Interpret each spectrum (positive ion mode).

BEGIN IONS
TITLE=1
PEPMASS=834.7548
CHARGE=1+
834.754 100 C52H100NO6+ (precursor)
575.504 7 C37H67O4+
523.469 7
547.481 7
184.072 6
579.527 6
539.488 5
597.307 5
305.887 5
428.848 4
237.217 4
561.469 4
339.296 4
593.105 4
573.477 3
313.272 3 C19H37O3+
666.727 3
83.083 3
601.527 3
710.776 3
831.484 2
818.095 2
548.268 2
599.497 2
521.464 2
656.677 1
535.472 1 C34H63O4+
615.940 1
325.293 1
236.049 1
789.575 1
670.666 1
637.696 1
396.981 1
524.462 1
END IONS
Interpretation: Formula only (level 4): ion C52H100NO6+; adduct uncertain.

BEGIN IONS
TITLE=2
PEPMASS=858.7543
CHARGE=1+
561.486 100 C36H65O4+
599.501 53 C39H67O4+
858.750 32 C54H100NO6+ (precursor)
841.725 16 C54H97O6+ (NH3 lost)
562.489 13
573.485 8 C37H65O4+
600.506 7
587.505 6 C38H67O4+
263.237 6 C18H31O+
601.520 5 C39H69O4+
261.220 5
842.720 4 C53H96NO6+ (CH4 lost)
559.475 4
563.508 4
81.070 4 C6H9+
245.225 3
71.086 3
123.113 2
97.101 2
585.489 2
121.099 2
571.469 2
243.205 2
600.453 2
589.515 2
525.464 2
311.258 2
339.287 1
560.475 1
561.418 1
301.215 1
259.239 1
184.168 1
203.180 1
233.188 1
69.069 1
END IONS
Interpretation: [M+NH4]+ of TG 51:4, C54H96O6 (rule-based lipid annotation).

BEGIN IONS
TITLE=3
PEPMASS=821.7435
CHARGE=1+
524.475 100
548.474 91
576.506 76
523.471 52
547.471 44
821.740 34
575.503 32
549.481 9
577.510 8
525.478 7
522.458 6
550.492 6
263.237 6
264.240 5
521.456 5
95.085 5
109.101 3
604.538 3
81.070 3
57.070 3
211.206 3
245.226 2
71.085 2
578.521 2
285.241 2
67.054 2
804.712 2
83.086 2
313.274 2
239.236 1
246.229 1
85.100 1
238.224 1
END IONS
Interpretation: No annotation.

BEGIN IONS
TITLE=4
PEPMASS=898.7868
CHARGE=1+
46.066 100
898.775 19 C57H104NO6+ (precursor)
601.510 14
600.505 13
881.744 7
599.502 5 C39H67O4+
264.240 2
47.069 2
206.198 1
602.522 1
END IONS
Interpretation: The ion is C57H104NO6+.

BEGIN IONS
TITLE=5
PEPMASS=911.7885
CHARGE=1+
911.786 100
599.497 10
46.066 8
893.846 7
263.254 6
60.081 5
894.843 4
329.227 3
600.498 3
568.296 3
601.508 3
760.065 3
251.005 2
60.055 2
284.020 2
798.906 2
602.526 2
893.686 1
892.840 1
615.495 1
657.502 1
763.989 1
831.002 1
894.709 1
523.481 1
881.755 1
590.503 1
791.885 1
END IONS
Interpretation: No confident match or formula.

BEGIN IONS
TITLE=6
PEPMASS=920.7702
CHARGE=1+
920.764 100 C59H102NO6+ (precursor)
599.502 93 C39H67O4+
575.502 61 C37H67O4+
647.503 26 C43H67O4+
287.239 22
623.502 18 C41H67O4+
239.235 18
269.222 18
313.267 16
903.738 15
203.179 13 C15H23+
648.504 13
97.100 12 C7H13+
600.512 12 C42H66NO+
109.100 10
147.116 10 C11H15+
285.222 10 C20H29O+
576.506 10
46.066 9
225.162 9
121.100 9
105.070 8 C8H9+
213.163 8 C16H21+
707.561 8 C46H75O5+
314.273 8
159.115 8
185.134 7
281.224 7
293.223 7
577.516 7 C37H69O4+
574.476 7
333.239 7
619.466 7
163.147 7
311.237 7 C22H31O+
597.482 7
END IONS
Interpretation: The ion is C59H102NO6+.

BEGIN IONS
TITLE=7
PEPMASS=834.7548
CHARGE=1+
561.485 100 C36H65O4+
537.485 88 C34H65O4+
575.501 53 C37H67O4+
834.751 32 C52H100NO6+ (precursor)
562.488 19
535.469 19 C34H63O4+
549.486 14 C35H65O4+
563.502 13 C36H67O4+
589.517 12 C38H69O4+
538.490 11
576.509 8
547.471 7 C35H63O4+
111.117 6 C8H15+
550.494 6
313.268 5
263.235 5
536.471 5
299.259 4
339.288 4
691.129 4
612.693 3
67.054 3
95.085 3
93.068 2
207.170 2
817.728 2
185.154 2
696.701 2
127.110 2
137.125 2
572.475 2
540.863 2
561.414 2
307.262 2
548.475 2
121.099 1
END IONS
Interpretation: triacylglycerol; TG 49:2; C52H96O6; [M+NH4]+.

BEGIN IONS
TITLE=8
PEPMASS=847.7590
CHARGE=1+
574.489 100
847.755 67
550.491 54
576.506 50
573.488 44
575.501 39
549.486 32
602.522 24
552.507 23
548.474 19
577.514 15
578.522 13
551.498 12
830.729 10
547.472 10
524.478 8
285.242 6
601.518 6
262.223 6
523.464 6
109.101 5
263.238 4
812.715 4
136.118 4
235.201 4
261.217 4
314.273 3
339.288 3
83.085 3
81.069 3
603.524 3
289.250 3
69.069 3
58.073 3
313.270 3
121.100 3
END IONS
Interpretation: No confident match or formula.

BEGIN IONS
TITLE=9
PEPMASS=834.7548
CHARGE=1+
535.470 100 C34H63O4+
563.502 75 C36H67O4+
561.484 60
549.488 56 C35H65O4+
575.502 51 C37H67O4+
834.753 35 C52H100NO6+ (precursor)
589.518 21 C38H69O4+
537.486 18 C34H65O4+
562.487 14
536.474 13
576.503 13
550.491 12
564.501 9 C35H66NO4+
109.101 8 C8H13+
577.515 7
603.535 7 C39H71O4+
590.524 6
547.471 6 C35H63O4+
79.053 5
237.219 4
521.456 4
95.082 3
45.034 3
817.729 3
538.493 3
299.250 3
225.220 3
83.086 3
319.257 3
818.725 2
97.102 2
578.517 2
155.139 2
578.404 2
339.283 2
277.939 2
END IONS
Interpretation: triacylglycerol; TG 49:2; C52H96O6; [M+NH4]+. Only the total of carbons and double bonds is known.

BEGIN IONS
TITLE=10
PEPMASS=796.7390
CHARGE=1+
523.471 100 C33H63O4+
551.502 46 C35H67O4+
524.474 13
552.508 7
796.740 5 C49H98NO6+ (precursor)
95.086 2
495.444 2
81.070 2
523.559 1
69.069 1
57.069 1
123.116 1
239.235 1
END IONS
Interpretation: Level 3: TG 46:0 | C49H94O6 | [M+NH4]+.

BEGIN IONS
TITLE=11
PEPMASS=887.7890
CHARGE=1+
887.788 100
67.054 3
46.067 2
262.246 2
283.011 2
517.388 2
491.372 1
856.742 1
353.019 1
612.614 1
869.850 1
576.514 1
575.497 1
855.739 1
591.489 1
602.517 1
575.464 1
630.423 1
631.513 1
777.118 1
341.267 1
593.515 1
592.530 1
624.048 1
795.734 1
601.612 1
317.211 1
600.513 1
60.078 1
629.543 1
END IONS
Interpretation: Not annotated.

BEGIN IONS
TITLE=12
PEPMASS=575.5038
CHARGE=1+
575.502 100 C37H67O4+ (precursor)
71.086 11 C5H11+
57.070 10 C4H9+
95.086 9 C7H11+
81.071 7 C6H9+
97.101 7 C7H13+
69.070 6 C5H9+
239.237 6 C16H31O+
245.228 6
123.116 6 C9H15+
109.101 5 C8H13+
43.054 5 C3H7+
67.053 5 C5H7+
263.234 5
93.068 3
221.225 3
55.054 3 C4H7+
157.084 3
133.101 2 C10H13+
107.087 2
151.112 2 C10H15O+
105.070 2 C8H9+
147.117 2 C11H15+
99.118 2
137.129 2
319.265 2
175.145 2
207.172 2
99.080 1 C6H11O+
313.276 1
125.131 1
111.114 1
83.084 1
86.106 1
91.056 1
121.053 1
END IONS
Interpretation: Likely formula C37H68O5 ([M+H-H2O]+, ion C37H67O4+).

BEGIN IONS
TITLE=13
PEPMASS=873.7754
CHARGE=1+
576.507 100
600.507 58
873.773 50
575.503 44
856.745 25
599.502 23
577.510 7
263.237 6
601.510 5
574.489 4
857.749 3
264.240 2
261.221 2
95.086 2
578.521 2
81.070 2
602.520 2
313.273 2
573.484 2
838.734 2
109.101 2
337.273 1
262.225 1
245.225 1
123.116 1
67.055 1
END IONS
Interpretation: No annotation.

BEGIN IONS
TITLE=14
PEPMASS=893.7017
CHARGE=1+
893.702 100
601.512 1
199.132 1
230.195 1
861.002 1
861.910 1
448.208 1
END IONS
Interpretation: Not annotated.

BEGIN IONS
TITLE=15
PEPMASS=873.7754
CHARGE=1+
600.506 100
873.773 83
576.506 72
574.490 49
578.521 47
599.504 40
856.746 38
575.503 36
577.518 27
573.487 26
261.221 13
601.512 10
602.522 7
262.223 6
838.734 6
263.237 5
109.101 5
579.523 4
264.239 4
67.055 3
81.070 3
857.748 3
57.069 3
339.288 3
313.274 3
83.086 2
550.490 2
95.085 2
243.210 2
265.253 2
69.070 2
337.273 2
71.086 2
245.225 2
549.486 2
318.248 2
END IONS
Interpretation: Unassigned.

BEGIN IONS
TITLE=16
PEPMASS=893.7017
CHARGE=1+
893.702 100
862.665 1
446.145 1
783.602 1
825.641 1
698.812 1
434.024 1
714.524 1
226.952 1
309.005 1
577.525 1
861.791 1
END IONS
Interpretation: Not annotated.

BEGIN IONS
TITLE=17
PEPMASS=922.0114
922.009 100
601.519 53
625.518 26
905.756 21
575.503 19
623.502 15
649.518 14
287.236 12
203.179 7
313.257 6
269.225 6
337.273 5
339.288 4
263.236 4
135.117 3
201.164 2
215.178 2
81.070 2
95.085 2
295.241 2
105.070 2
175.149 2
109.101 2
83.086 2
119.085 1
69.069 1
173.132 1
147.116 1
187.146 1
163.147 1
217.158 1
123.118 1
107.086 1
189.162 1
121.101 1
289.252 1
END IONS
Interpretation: Unknown.

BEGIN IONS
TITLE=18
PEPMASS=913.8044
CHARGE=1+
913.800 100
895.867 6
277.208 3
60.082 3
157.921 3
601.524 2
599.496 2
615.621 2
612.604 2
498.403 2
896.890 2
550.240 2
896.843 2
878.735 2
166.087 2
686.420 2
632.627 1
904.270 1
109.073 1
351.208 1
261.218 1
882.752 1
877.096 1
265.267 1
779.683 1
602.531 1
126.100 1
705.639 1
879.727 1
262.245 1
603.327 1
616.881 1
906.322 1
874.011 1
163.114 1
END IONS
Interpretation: Unassigned.

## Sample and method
Organism: Homo sapiens
Mass spectrometer: 6545 Q-TOF LC/MS
Dose: 40 uL injection
Project: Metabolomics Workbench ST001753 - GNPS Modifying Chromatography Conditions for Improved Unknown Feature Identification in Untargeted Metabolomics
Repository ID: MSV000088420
